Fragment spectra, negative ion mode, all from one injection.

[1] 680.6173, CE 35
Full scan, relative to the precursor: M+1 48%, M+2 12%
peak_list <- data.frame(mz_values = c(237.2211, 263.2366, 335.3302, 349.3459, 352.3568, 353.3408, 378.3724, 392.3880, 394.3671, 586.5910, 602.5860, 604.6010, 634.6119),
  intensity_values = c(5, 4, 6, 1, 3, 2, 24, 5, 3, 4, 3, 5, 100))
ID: Composition C42H82NO5-; not identified further. Class: Sphingolipids. (p = 1.00). Observed at 613 s.
Peak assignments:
237.2211 = C16H29O-
335.3302 = C23H43O-
378.3724 = C25H48NO-
392.3880 = C26H50NO-
604.6010 = C40H78NO2- loss of C2H4O3
634.6119 = C41H80NO3- loss of CH2O2

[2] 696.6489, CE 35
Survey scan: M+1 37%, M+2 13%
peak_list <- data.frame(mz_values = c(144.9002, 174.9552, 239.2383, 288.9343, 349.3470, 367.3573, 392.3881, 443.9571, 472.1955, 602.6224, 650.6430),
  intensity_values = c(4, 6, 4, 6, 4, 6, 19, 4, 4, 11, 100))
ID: Level 3: C42H85NO3 | [M+HCOO]- | Cer 42:0;O2 or isomer. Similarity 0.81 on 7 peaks. Observed at 645 s.
Peak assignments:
239.2383 = C16H31O-
349.3470 = C24H45O-
367.3573 = C24H47O2-
392.3881 = C26H50NO-
650.6430 = C42H84NO3- loss of CH2O2

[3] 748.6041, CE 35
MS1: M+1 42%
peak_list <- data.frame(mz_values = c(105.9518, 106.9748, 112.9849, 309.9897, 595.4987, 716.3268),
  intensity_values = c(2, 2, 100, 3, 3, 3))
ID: Composition C43H83NNaO7-; not identified further. Another ion of the same compound would help confirm this. (p = 0.98). Observed at 612 s.
Peak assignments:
112.9849 = C2H2NaO4-

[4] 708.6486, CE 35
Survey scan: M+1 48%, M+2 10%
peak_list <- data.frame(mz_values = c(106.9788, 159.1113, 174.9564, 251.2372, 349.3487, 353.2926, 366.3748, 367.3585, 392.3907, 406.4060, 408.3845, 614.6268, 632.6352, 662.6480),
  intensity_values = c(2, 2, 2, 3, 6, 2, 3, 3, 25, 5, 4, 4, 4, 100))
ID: C44H86NO5-; most likely C43H85NO3 as [M+HCOO]-. No structure assigned. Class: Sphingolipids. (p = 0.98). Observed at 637 s.
Peak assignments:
349.3487 = C24H45O-
392.3907 = C26H50NO-
406.4060 = C27H52NO-
614.6268 = C42H80NO- loss of C2H6O4
632.6352 = C42H82NO2- loss of C2H4O3
662.6480 = C43H84NO3- loss of CH2O2

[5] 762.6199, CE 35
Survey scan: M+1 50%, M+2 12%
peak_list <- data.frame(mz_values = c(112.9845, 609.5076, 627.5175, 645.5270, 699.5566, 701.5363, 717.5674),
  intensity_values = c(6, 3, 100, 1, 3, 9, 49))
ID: Composition C44H85NNaO7-; not identified further. Another ion of the same compound would help confirm this. (p = 0.97). Observed at 630 s.
Peak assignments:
112.9845 = C2H2NaO4-
717.5674 = C42H78NaO7- loss of C2H7N

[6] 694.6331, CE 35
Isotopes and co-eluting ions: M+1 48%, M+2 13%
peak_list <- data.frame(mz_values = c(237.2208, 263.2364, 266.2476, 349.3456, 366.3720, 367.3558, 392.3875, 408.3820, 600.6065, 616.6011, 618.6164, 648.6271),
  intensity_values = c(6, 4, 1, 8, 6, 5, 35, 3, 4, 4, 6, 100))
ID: Composition C43H84NO5-; not identified further. Class: Sphingolipids. (p = 1.00). Observed at 627 s.
Peak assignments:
237.2208 = C16H29O-
263.2364 = C18H31O-
349.3456 = C24H45O-
366.3720 = C24H48NO-
367.3558 = C24H47O2-
392.3875 = C26H50NO-
600.6065 = C41H78NO- loss of C2H6O4
618.6164 = C41H80NO2- loss of C2H4O3
648.6271 = C42H82NO3- loss of CH2O2

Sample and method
Organism or sample type: Homo sapiens
MS platform: Obitrap ID-X Tribrid
Decomposition stage: Skeletonised
Clinical group: deceased body donor
Time: 872 days post-mortem
Method: HILIC, negative ESI, metabolomics
Material: tibial bone
Study: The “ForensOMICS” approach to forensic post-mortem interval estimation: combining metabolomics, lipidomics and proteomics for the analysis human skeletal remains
